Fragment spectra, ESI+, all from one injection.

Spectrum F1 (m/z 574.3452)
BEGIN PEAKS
(86.098,0.32)
(106.051,0.05) (C3H8NO3+)
(185.092,0.03)
(197.129,0.16) (C10H17N2O2+)
(199.180,1.00) (C11H23N2O+)
(200.184,0.15)
(203.102,0.26) (C8H15N2O4+)
(215.139,0.35) (C10H19N2O3+)
(216.142,0.04)
(219.134,0.06) (C9H19N2O4+)
(225.123,0.06)
(227.175,0.70) (C12H23N2O2+)
(228.179,0.11)
(229.118,0.08) (C10H17N2O4+)
(231.097,0.28) (C9H15N2O5+)
(232.101,0.03)
(243.134,0.21) (C11H19N2O4+)
(328.223,0.05) (C16H30N3O4+)
(330.166,0.06) (C14H24N3O6+)
(348.176,0.12) (C14H26N3O7+)
(356.218,0.41) (C17H30N3O5+)
(357.221,0.11)
END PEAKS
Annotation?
C26H48N5O9+; most likely C26H47N5O9 as [M+H]+. No structure assigned. Eluted at 233 s.

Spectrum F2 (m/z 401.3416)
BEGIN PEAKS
(95.086,0.31) (C7H11+)
(105.070,0.23) (C8H9+)
(107.086,0.34) (C8H11+)
(109.102,0.47) (C8H13+)
(121.102,0.38) (C9H13+)
(133.102,0.42) (C10H13+)
(135.117,0.52) (C10H15+)
(145.102,0.28) (C11H13+)
(147.117,0.76) (C11H15+)
(149.133,0.41) (C11H17+)
(159.116,0.33) (C12H15+)
(161.133,0.68) (C12H17+)
(173.132,0.23) (C13H17+)
(175.149,0.43) (C13H19+)
(189.164,0.35) (C14H21+)
(201.163,0.55) (C15H21+)
(203.179,0.45) (C15H23+)
(215.179,0.90) (C16H23+)
(243.211,0.23) (C18H27+)
(257.226,0.31) (C19H29+)
(303.231,0.31) (C20H31O2+ (loss of C7H14))
(401.341,1.00) (C27H45O2+ precursor)
END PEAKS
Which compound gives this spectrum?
The ion is C27H45O2+. Eluted at 359 s.
Structure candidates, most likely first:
- CC(CCCC(CO)CO)C1CCC2C3C(O)CC4CC(O)CCC4(C)C3CCC12C as [M+H-2H2O]+ (0.07)
- 3beta-Hydroxy-5beta-cholestan-26-oic acid, CC(CCCC(C)C1CCC2C3CCC4CC(O)CCC4(C)C3CCC12C)C(=O)O as [M+H-H2O]+ (0.03)
- CC(CCCC(CO)CO)C1CCC2C3CCC4CC(O)CCC4(C)C3CC(O)C12C as [M+H-2H2O]+ (in silico) (0.03)
- other (0.87)

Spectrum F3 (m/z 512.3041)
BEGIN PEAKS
(133.101,0.06) (C10H13+)
(135.117,0.08) (C10H15+)
(138.022,0.20) (C3H8NO3S+)
(140.038,0.22)
(145.102,0.06) (C11H13+)
(147.116,0.09) (C11H15+)
(149.132,0.10) (C11H17+)
(156.033,1.00) (C3H10NO4S+)
(159.117,0.07) (C12H15+)
(161.133,0.10) (C12H17+)
(175.148,0.07) (C13H19+)
(177.128,0.07) (C12H17O+)
(201.164,0.19) (C15H21+)
(215.180,0.13) (C16H23+)
(229.158,0.05)
(238.075,0.13) (C8H16NO5S+)
(321.257,0.12)
(339.268,0.25) (C24H35O+)
(340.272,0.06)
(397.309,0.09)
(494.293,0.37) (C27H44NO5S+ (loss of H2O))
(495.296,0.13)
END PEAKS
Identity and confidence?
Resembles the [M+H-H2O]+ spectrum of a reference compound (CC(CCC(=O)NC(CCS(=O)(=O)O)C(=O)O)C1CCC2C3C(O)CC4CC(O)CCC4(C)C3CCC12C, m/z 540.2990); the precursor differs by -CO. That gives C27H46NO6S+. The link is tentative. Eluted at 313 s.

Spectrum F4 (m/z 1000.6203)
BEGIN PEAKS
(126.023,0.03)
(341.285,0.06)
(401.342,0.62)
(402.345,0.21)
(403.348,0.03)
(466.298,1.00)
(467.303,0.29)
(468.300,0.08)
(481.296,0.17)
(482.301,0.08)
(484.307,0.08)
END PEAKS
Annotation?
Unassigned. Eluted at 367 s.

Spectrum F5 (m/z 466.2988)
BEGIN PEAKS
(95.087,0.13)
(107.087,0.14) (C8H11+)
(109.101,0.14) (C8H13+)
(121.102,0.17) (C9H13+)
(126.022,1.00) (C2H8NO3S+)
(135.117,0.37) (C10H15+)
(147.117,0.14) (C11H15+)
(149.132,0.30)
(159.116,0.15)
(161.132,0.13) (C12H17+)
(163.149,0.14)
(177.127,0.23) (C12H17O+)
(187.148,0.11) (C14H19+)
(189.165,0.11) (C14H21+)
(201.163,0.11) (C15H21+)
(208.063,0.18) (C7H14NO4S+)
(241.195,0.13) (C18H25+)
(276.127,0.14) (C12H22NO4S+)
(323.274,0.38) (C24H35+)
(341.285,0.50)
(342.285,0.14)
(466.298,0.57) (C26H44NO4S+ precursor)
END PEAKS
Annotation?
The ion is C26H44NO4S+. Eluted at 363 s.

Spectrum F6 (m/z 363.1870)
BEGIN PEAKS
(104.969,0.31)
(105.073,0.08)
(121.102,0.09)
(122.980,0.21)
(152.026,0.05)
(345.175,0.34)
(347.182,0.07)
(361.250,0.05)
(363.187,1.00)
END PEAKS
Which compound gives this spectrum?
Unassigned. Eluted at 310 s.

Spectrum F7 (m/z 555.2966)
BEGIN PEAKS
(457.328,0.09)
(475.339,1.00) (C27H48NaO5+ (loss of SO3))
(476.343,0.30)
(477.346,0.05)
(538.375,0.22)
(539.377,0.07)
END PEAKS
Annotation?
C27H48NaO8S+; most likely C27H48O8S as [M+Na]+. No structure assigned. Eluted at 327 s.

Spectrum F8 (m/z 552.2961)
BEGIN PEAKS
(160.003,0.11)
(178.014,1.00)
(179.017,0.04)
(180.012,0.04)
(498.266,0.16)
(499.267,0.06)
(516.276,0.53)
(517.278,0.21)
(518.275,0.03)
(532.242,0.04)
(534.286,0.20) (C27H45NNaO6S+ (loss of H2O))
(535.288,0.07)
(538.375,0.17)
(552.295,0.07) (C27H47NNaO7S+ precursor)
END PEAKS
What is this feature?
C27H47NNaO7S+; most likely C27H47NO7S as [M+Na]+. No structure assigned. Eluted at 293 s.
Structure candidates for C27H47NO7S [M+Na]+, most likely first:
- CC(CCC(=O)NC(CO)CS(=O)(=O)O)C1CCC2C3CCC4CC(O)CCC4(C)C3CC(O)C12C (0.30)
- CC(CCC(=O)NC(CO)CS(=O)(=O)O)C1CCC2C3C(O)CC4CC(O)CCC4(C)C3CCC12C (in silico) (0.11)
- other (0.59)

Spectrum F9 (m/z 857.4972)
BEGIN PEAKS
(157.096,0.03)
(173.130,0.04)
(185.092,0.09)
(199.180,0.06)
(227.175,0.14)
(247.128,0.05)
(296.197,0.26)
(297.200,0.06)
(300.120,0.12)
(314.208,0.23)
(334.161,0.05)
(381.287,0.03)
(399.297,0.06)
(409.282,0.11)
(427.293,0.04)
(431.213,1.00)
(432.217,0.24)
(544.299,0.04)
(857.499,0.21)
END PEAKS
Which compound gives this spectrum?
Not annotated. Eluted at 259 s.

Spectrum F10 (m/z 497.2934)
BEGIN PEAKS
(107.086,0.13) (C8H11+)
(133.101,0.09) (C10H13+)
(145.101,0.22) (C11H13+)
(147.117,0.17) (C11H15+)
(159.117,0.24) (C12H15+)
(161.133,0.14) (C12H17+)
(173.133,0.12) (C13H17+)
(199.148,0.12) (C15H19+)
(201.164,0.10) (C15H21+)
(213.164,0.16) (C16H21+)
(215.178,0.09)
(227.180,0.10) (C17H23+)
(253.196,0.22) (C19H25+)
(255.211,0.11) (C19H27+)
(271.206,0.15) (C19H27O+)
(291.232,0.12) (C19H31O2+)
(305.248,0.09) (C20H33O2+)
(381.315,0.25)
(399.326,1.00) (C27H43O2+ (loss of H2O4S))
(400.330,0.35)
(417.336,0.60) (C27H45O3+ (loss of SO3))
(418.340,0.19)
END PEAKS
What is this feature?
Neutral formula C27H48O8S ([M+H-2H2O]+); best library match CARP toxin, SMILES CC(CCCC(CO)COS(=O)(=O)O)C1CCC2C3C(O)CC4CC(O)CCC4(C)C3CC(O)C12C. Eluted at 326 s.

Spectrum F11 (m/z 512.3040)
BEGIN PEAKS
(133.102,0.06) (C10H13+)
(138.023,0.13) (C3H8NO3S+)
(147.117,0.07) (C11H15+)
(149.132,0.09)
(156.033,1.00) (C3H10NO4S+)
(157.036,0.07)
(158.030,0.06)
(161.132,0.12) (C12H17+)
(163.111,0.05)
(175.148,0.07) (C13H19+)
(177.127,0.06) (C12H17O+)
(201.164,0.16) (C15H21+)
(215.180,0.12) (C16H23+)
(238.074,0.11) (C8H16NO5S+)
(283.242,0.05)
(321.258,0.12) (C24H33+)
(325.253,0.06)
(339.268,0.25) (C24H35O+)
(340.270,0.07)
(480.275,0.06)
(494.294,0.37) (C27H44NO5S+ (loss of H2O))
(495.296,0.12)
END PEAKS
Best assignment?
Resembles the [M+H-H2O]+ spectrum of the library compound (CC(CCC(=O)NC(CCS(=O)(=O)O)C(=O)O)C1CCC2C3C(O)CC4CC(O)CCC4(C)C3CCC12C, m/z 540.2990); the precursor differs by -CO. That gives C27H46NO6S+. Treat the relationship as a lead only. Eluted at 292 s.

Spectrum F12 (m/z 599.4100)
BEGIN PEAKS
(107.086,0.18) (C8H11+)
(119.086,0.20) (C9H11+)
(121.101,0.29) (C9H13+)
(133.101,0.24) (C10H13+)
(143.085,0.16) (C11H11+)
(145.101,0.25) (C11H13+)
(151.076,0.17) (C9H11O2+)
(157.101,0.32) (C12H13+)
(159.117,0.17) (C12H15+)
(165.091,0.48) (C10H13O2+)
(167.106,0.24) (C10H15O2+)
(171.117,0.20) (C13H15+)
(183.117,0.20) (C14H15+)
(197.132,0.18) (C15H17+)
(203.143,0.23) (C14H19O+)
(207.137,0.19) (C13H19O2+)
(209.133,0.16) (C16H17+)
(221.153,0.60) (C14H21O2+)
(233.153,0.57) (C15H21O2+)
(507.347,0.78) (C33H47O4+ (loss of C7H8))
(508.349,0.33)
(599.409,1.00) (C40H55O4+ precursor)
END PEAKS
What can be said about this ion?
The ion is C40H55O4+. Eluted at 371 s.

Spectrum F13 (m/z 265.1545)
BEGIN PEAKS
(103.056,0.11)
(116.071,0.17) (C5H10NO2+)
(120.081,1.00) (C8H10N+)
(121.083,0.08)
END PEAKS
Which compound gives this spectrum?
C14H21N2O3+; most likely C14H20N2O3 as [M+H]+. No structure assigned. Eluted at 212 s.

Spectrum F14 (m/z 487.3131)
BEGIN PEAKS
(84.046,0.05)
(86.097,0.70) (C5H12N+)
(87.100,0.06)
(102.056,0.07)
(129.067,0.03)
(132.103,0.23) (C6H14NO2+)
(197.128,0.78) (C10H17N2O2+)
(198.130,0.09)
(199.180,0.97) (C11H23N2O+)
(200.183,0.19)
(215.139,0.19) (C10H19N2O3+)
(225.124,0.05) (C11H17N2O3+)
(227.175,0.35)
(228.180,0.05)
(243.134,1.00) (C11H19N2O4+)
(244.136,0.17)
(261.145,0.10) (C11H21N2O5+)
(262.150,0.03)
(356.219,0.09) (C17H30N3O5+)
(374.227,0.04)
END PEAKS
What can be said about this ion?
C23H43N4O7+; most likely C23H42N4O7 as [M+H]+. No structure assigned. Eluted at 251 s.

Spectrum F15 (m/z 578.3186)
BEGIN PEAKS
(86.098,0.46)
(87.101,0.06)
(102.055,0.08) (C4H8NO2+)
(120.081,0.43) (C8H10N+)
(132.102,0.19) (C6H14NO2+)
(177.103,0.79) (C10H13N2O+)
(178.105,0.11)
(197.129,0.26) (C10H17N2O2+)
(205.097,0.74) (C11H13N2O2+)
(206.099,0.12)
(215.138,0.45)
(233.161,0.07) (C9H21N4O3+)
(243.134,1.00) (C11H19N2O4+)
(244.138,0.13)
(261.152,0.11) (C19H19N+•)
(300.168,0.06)
(302.151,0.19) (C18H22O4+•)
(303.154,0.09)
(318.180,0.32)
(334.137,0.07) (C11H20N5O7+)
(419.232,0.08)
(447.224,0.10) (C22H31N4O6+)
END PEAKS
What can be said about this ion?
C28H44N5O8+; most likely C28H43N5O8 as [M+H]+. No structure assigned. Likely class: Polypeptides. Eluted at 264 s.

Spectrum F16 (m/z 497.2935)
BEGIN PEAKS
(107.086,0.09) (C8H11+)
(109.102,0.07) (C8H13+)
(119.086,0.07) (C9H11+)
(133.102,0.10) (C10H13+)
(145.101,0.19) (C11H13+)
(147.117,0.13) (C11H15+)
(159.117,0.21) (C12H15+)
(161.132,0.10) (C12H17+)
(173.132,0.09) (C13H17+)
(199.148,0.09) (C15H19+)
(213.164,0.13) (C16H21+)
(227.179,0.10) (C17H23+)
(231.174,0.07) (C16H23O+)
(253.195,0.11) (C19H25+)
(255.211,0.09) (C19H27+)
(291.232,0.17) (C19H31O2+)
(305.248,0.13) (C20H33O2+)
(381.315,0.09)
(399.326,1.00) (C27H43O2+ (loss of H2O4S))
(400.329,0.31)
(417.336,0.54) (C27H45O3+ (loss of SO3))
(418.340,0.19)
END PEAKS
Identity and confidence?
The ion is C27H45O6S+. Eluted at 328 s.

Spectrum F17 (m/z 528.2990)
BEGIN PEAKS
(138.022,0.16) (C3H8NO3S+)
(156.033,1.00) (C3H10NO4S+)
(157.035,0.04)
(158.029,0.04) (C2H8NO7+)
(337.252,0.06) (C24H33O+)
(355.263,0.06) (C24H35O2+)
(492.278,0.06) (C27H42NO5S+ (loss of 2 H2O))
(510.288,0.13) (C27H44NO6S+ (loss of H2O))
(511.291,0.04)
END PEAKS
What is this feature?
C27H46NO7S+; most likely C27H45NO7S as [M+H]+. No structure assigned. Eluted at 299 s.
Structure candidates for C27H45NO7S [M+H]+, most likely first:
- CC(CCC(=O)NC(CO)CS(=O)(=O)O)C1CCC2C3C(=O)CC4CC(O)CCC4(C)C3CCC12C (in silico) (0.20)
- other (0.80)

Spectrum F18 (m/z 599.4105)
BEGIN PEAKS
(107.086,0.19) (C8H11+)
(119.085,0.19) (C9H11+)
(121.101,0.32) (C9H13+)
(133.101,0.20) (C10H13+)
(143.085,0.19) (C11H11+)
(145.102,0.25) (C11H13+)
(151.075,0.20) (C9H11O2+)
(157.100,0.31) (C12H13+)
(163.112,0.22) (C11H15O+)
(165.091,0.49) (C10H13O2+)
(167.107,0.27) (C10H15O2+)
(171.117,0.30) (C13H15+)
(183.118,0.29) (C14H15+)
(197.132,0.24)
(203.144,0.44) (C14H19O+)
(221.153,0.80) (C14H21O2+)
(233.154,0.66) (C15H21O2+)
(281.188,0.20)
(507.347,0.93) (C33H47O4+ (loss of C7H8))
(508.351,0.35)
(555.267,0.23)
(599.409,1.00) (C40H55O4+ precursor)
END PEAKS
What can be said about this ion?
The ion is C40H55O4+. Eluted at 355 s.

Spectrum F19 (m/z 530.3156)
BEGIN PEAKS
(135.117,0.05) (C10H15+)
(138.022,0.15) (C3H8NO3S+)
(147.117,0.05) (C11H15+)
(149.132,0.07) (C11H17+)
(156.033,1.00) (C3H10NO4S+)
(157.035,0.05)
(158.029,0.04) (C2H8NO7+)
(161.133,0.09) (C12H17+)
(175.148,0.08) (C13H19+)
(177.128,0.06) (C12H17O+)
(189.164,0.04) (C14H21+)
(201.164,0.16) (C15H21+)
(215.180,0.12) (C16H23+)
(238.075,0.13) (C8H16NO5S+)
(321.258,0.13) (C24H33+)
(322.261,0.04)
(332.152,0.04)
(339.268,0.26) (C24H35O+)
(340.271,0.07)
(494.293,0.56) (C27H44NO5S+ (loss of 2 H2O))
(495.297,0.16)
(496.295,0.06)
END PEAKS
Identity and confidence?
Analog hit: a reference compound | CC(CCC(=O)NC(CCS(=O)(=O)O)C(=O)O)C1CCC2C3C(O)CC4CC(O)CCC4(C)C3CCC12C | [M+H]+ | delta -27.9949 | -CO. Likely C27H47NO7S, observed as [M+H]+. Eluted at 290 s.

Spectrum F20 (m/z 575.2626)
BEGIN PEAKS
(86.099,0.10)
(115.051,0.03)
(120.081,0.09) (C8H10N+)
(129.101,0.04)
(132.082,0.06)
(159.091,0.05) (C10H11N2+)
(187.086,0.09) (C11H11N2O+)
(188.070,0.10)
(191.117,0.04)
(205.097,0.22) (C11H13N2O2+)
(215.139,0.29) (C10H19N2O3+)
(216.142,0.04)
(219.114,0.05) (C12H15N2O2+)
(229.119,0.04)
(243.134,0.05) (C11H19N2O4+)
(246.124,0.15) (C13H16N3O2+)
(247.142,0.11)
(274.118,0.07)
(302.149,1.00) (C14H18N6O2+•)
(303.153,0.23)
(304.153,0.03)
END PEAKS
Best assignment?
The ion is C30H35N6O6+. Eluted at 263 s.

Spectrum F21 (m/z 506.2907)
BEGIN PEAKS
(148.004,1.00)
(150.000,0.04)
(488.281,0.68) (C26H43NNaO4S+ (loss of H2O))
(489.283,0.18)
(490.285,0.05)
(506.290,0.06) (C26H45NNaO5S+ precursor)
END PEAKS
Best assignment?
C26H45NNaO5S+; most likely C26H45NO5S as [M+Na]+. No structure assigned. Eluted at 366 s.
Structure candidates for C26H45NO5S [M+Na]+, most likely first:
- CC(CCC(=O)NCCS(=O)(=O)O)C1CCC2C3C(O)CC4CCCCC4(C)C3CCC12C (0.08)
- CC(CCC(=O)NCCS(=O)(=O)O)C1CCC2C3CCC4CC(O)CCC4(C)C3CC(C)C12 (0.04)
- other (0.88)

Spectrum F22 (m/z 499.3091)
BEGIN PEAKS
(95.086,0.06) (C7H11+)
(107.087,0.05) (C8H11+)
(109.101,0.07) (C8H13+)
(121.102,0.06) (C9H13+)
(135.117,0.08) (C10H15+)
(147.117,0.11) (C11H15+)
(149.133,0.10) (C11H17+)
(161.132,0.10) (C12H17+)
(163.148,0.06) (C12H19+)
(175.148,0.09) (C13H19+)
(189.163,0.10) (C14H21+)
(201.163,0.15) (C15H21+)
(203.179,0.11) (C15H23+)
(215.179,0.20) (C16H23+)
(229.195,0.06) (C17H25+)
(243.211,0.10) (C18H27+)
(257.227,0.10) (C19H29+)
(291.231,0.06)
(319.263,0.06)
(383.329,0.05)
(401.341,1.00) (C27H45O2+ (loss of H2O4S))
(402.345,0.33)
END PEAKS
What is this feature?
The ion is C27H47O6S+. Eluted at 358 s.

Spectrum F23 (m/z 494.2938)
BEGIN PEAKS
(121.100,0.07)
(133.102,0.09) (C10H13+)
(135.116,0.08) (C10H15+)
(138.022,0.28) (C3H8NO3S+)
(145.101,0.05) (C11H13+)
(147.116,0.10) (C11H15+)
(149.134,0.06) (C11H17+)
(156.032,1.00) (C3H10NO4S+)
(159.116,0.08)
(161.132,0.14) (C12H17+)
(175.149,0.08) (C13H19+)
(177.129,0.08)
(187.149,0.08) (C14H19+)
(189.126,0.05)
(189.163,0.07) (C14H21+)
(201.165,0.20) (C15H21+)
(215.179,0.17) (C16H23+)
(238.074,0.12) (C8H16NO5S+)
(321.255,0.09)
(339.268,0.20) (C24H35O+)
(371.256,0.07)
(494.294,0.23) (C27H44NO5S+ precursor)
END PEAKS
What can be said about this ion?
C27H44NO5S+; most likely C27H47NO7S as [M+H-2H2O]+. No structure assigned. Eluted at 292 s.
Structure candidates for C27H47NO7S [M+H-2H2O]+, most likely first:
- CC(CCC(=O)NC(CO)CS(=O)(=O)O)C1CCC2C3C(O)CC4CC(O)CCC4(C)C3CCC12C (in silico) (0.11)
- CC(CCC(=O)NCC(O)CS(=O)(=O)O)C1CCC2C3C(O)CC4CC(O)CCC4(C)C3CCC12C (in silico) (0.08)
- CC(CCC(=O)NC(CO)CS(=O)(=O)O)C1CCC2C3CCC4CC(O)CCC4(C)C3CC(O)C12C (0.04)
- other (0.77)

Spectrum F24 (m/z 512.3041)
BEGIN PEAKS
(121.102,0.05) (C9H13+)
(135.117,0.06) (C10H15+)
(138.022,0.20) (C3H8NO3S+)
(140.038,0.10) (C3H10NO3S+)
(147.117,0.07) (C11H15+)
(149.133,0.07) (C11H17+)
(156.033,1.00) (C3H10NO4S+)
(157.034,0.05)
(158.030,0.05)
(161.132,0.12) (C12H17+)
(175.148,0.09) (C13H19+)
(177.127,0.06) (C12H17O+)
(187.148,0.05) (C14H19+)
(201.164,0.18) (C15H21+)
(213.162,0.06)
(215.178,0.14)
(238.074,0.11) (C8H16NO5S+)
(321.257,0.14)
(339.269,0.23) (C24H35O+)
(340.273,0.08)
(494.292,0.35)
(495.297,0.12)
END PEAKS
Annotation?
The ion is C27H46NO6S+. Eluted at 315 s.

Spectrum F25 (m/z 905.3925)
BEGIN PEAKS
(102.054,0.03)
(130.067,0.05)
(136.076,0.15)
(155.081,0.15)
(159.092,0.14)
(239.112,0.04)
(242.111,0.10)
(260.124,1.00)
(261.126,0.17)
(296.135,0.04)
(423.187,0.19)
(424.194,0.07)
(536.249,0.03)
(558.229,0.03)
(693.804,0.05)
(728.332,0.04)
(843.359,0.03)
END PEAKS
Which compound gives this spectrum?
No confident match or formula. Eluted at 258 s.

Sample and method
Source: Kyphosus hawaiiensis
Instrument: maXis
Preparation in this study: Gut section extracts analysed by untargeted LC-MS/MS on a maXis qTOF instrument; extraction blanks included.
Material: gut (foregut or midgut)
Treatment: Sargassum diet
Setting: farmed
Title: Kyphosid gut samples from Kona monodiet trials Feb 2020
